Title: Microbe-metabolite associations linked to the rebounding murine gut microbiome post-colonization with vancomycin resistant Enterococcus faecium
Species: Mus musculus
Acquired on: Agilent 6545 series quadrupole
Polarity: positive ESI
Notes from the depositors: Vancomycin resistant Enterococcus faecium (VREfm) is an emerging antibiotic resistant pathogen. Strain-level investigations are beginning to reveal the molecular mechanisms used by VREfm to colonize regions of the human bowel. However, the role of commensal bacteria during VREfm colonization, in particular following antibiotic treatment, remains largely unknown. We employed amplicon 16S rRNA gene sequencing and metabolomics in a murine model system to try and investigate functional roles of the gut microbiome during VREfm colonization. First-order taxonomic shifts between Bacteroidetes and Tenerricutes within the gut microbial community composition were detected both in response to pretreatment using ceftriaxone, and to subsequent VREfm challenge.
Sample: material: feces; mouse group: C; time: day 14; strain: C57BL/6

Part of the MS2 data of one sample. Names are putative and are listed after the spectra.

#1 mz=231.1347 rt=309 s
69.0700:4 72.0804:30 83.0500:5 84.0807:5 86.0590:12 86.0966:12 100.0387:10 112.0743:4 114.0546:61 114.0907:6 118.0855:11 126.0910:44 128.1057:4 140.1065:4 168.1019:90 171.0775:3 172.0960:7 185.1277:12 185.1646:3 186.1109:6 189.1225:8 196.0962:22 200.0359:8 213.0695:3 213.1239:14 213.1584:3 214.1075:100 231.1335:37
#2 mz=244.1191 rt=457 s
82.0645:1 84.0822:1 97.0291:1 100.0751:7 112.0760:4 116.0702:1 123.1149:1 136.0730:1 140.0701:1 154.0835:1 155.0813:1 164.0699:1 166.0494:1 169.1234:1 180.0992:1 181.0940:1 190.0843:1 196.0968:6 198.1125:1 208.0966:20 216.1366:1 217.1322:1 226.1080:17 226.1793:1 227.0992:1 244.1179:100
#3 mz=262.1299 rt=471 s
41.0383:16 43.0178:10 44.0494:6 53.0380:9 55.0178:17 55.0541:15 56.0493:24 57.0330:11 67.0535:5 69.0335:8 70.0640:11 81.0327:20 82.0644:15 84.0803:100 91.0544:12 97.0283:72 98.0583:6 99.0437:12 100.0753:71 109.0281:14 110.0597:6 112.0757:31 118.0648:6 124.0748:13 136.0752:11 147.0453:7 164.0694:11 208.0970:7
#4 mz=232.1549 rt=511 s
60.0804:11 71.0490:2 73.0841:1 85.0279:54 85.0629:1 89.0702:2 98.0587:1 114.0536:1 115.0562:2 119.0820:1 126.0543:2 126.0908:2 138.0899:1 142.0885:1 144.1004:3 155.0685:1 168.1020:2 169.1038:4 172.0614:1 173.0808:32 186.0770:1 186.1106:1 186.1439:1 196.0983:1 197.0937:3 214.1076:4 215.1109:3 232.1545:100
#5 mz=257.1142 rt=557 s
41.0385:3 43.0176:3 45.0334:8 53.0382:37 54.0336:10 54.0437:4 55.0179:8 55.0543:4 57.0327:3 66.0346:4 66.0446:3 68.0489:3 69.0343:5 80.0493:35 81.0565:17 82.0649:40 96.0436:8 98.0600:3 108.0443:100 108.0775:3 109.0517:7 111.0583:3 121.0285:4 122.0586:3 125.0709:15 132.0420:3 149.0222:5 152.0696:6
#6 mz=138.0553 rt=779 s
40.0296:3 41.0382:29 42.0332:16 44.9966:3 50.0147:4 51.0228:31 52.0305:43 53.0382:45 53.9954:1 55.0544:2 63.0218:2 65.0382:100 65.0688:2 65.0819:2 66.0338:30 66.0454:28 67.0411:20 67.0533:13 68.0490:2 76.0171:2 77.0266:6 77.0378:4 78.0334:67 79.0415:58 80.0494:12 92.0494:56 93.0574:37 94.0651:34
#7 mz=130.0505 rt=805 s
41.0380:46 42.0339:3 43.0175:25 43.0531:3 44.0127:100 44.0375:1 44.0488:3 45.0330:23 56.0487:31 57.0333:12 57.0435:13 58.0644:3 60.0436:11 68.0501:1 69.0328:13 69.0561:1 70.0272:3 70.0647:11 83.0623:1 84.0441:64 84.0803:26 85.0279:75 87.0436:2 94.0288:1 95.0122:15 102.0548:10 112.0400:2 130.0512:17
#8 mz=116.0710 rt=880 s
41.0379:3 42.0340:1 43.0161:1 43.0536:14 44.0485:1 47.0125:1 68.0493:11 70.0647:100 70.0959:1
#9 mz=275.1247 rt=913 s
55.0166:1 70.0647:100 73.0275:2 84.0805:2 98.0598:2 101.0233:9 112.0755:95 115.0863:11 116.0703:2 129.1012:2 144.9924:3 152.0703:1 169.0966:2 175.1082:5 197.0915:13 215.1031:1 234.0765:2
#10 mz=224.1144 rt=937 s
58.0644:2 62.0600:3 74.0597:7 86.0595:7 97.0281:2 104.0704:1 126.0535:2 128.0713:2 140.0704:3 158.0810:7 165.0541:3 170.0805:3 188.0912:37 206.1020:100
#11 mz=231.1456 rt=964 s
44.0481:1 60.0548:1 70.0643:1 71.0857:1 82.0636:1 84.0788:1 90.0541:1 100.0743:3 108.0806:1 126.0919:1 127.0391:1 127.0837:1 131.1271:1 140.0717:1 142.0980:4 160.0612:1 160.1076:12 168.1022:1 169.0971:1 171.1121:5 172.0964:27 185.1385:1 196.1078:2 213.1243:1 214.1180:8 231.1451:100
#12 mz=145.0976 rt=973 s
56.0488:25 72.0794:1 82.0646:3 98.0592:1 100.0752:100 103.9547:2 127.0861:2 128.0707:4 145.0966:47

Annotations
1 (231.1347): Likely formula C10H18N2O4 ([M+H]+, ion C10H19N2O4+). (p = 0.77).
Candidates for C10H18N2O4 [M+H]+, with the chance of each: 0.15 CC(C)C(NC(=O)CCCC(N)=O)C(=O)O (in silico); 0.03 CC(C)CC(NC(=O)CCC(N)=O)C(=O)O (in silico); 0.03 CCC(C)C(NC(=O)CCC(N)=O)C(=O)O (in silico); 0.79 something else
2 (244.1191): Composition C11H18NO5+; not identified further. (p = 0.99).
Candidates for C11H19NO6 [M+H-H2O]+, with the chance of each: 0.09 O=C1CCCCN1CC1(O)OC(CO)C(O)C1O (in silico); 0.04 O=C1CCCCN1CC1(O)OCC(O)C(O)C1O (in silico); 0.87 something else
3 (262.1299): Assigned ions: 100.0753 C5H10NO+, 97.0283 C5H5O2+, 84.0803 C5H10N+. Likely formula C11H19NO6 ([M+H]+, ion C11H20NO6+). (p = 0.93).
Candidates for C11H19NO6 [M+H]+, with the chance of each: 0.11 O=C1CCCCN1CC1(O)OC(CO)C(O)C1O (in silico); 0.05 CC1CCC(=O)N1CC1(O)OCC(O)C(O)C1O; 0.04 O=C1CCCCN1CC1(O)OCC(O)C(O)C1O (in silico); 0.80 something else
4 (232.1549): CAR 4:0, C11H21NO4, [M+H]+; acylcarnitine by its class-specific fragments. The spectrum gives chain length, not branching or attachment site.
5 (257.1142): Composition C11H17N2O5+; not identified further.
Candidates for C11H16N2O5 [M+H]+, with the chance of each: 0.48 1-(beta-Ribofuranosyl)-1,4-dihydronicotinamide, NC(=O)C1=CN(C2OC(CO)C(O)C2O)C=CC1; 0.52 something else
6 (138.0553): Composition C7H8NO2+; not identified further.
7 (130.0505): Composition C5H8NO3+; not identified further. (p = 0.99)
8 (116.0710): The precursor loses CH2O2 (formic acid (or H2O + CO)) to 70.0647, C3H6O2 (methyl acetate or propionic acid) to 42.0340, C2H5NO2 (glycine) to 41.0379. Marker ions: 70.0647 pyrrolinium (proline/pyrrolidine immonium). [M+H]+, C5H9NO2, O=C(O)C1CCCN1, Proline [level 2]
9 (275.1247): Peaks explained: 112.0755 C6H10NO+, 70.0647 C4H8N+. Likely formula C11H18N2O6 ([M+H]+, ion C11H19N2O6+). (p = 1.00).
Candidates for C11H18N2O6 [M+H]+, with the chance of each: 0.19 CC(=O)NCCCC(NC(=O)CCC(=O)O)C(=O)O (in silico); 0.05 CC(=O)NC(CCCNC(=O)CCC(=O)O)C(=O)O (in silico); 0.76 something else
10 (224.1144): Likely formula C8H17NO6 ([M+H]+, ion C8H18NO6+). Likely class: Organooxygen compounds.
Candidates for C8H17NO6 [M+H]+, with the chance of each: 0.12 O=CC(NCCO)C(O)C(O)C(O)CO (in silico); 0.07 3-(2-hydroxyethylamino)-6-(hydroxymethyl)oxane-2,4,5-triol, OCCNC1C(O)OC(CO)C(O)C1O; 0.04 OCCNCC1OC(O)(CO)C(O)C1O; 0.77 something else
11 (231.1456): Likely formula C9H18N4O3 ([M+H]+, ion C9H19N4O3+). Likely class: Carboxylic acids and derivatives.
Candidates for C9H18N4O3 [M+H]+, with the chance of each: 0.20 CC(NC(=O)CCCCN=C(N)N)C(=O)O (in silico); 0.80 something else
12 (145.0976): Composition C6H13N2O2+; not identified further.
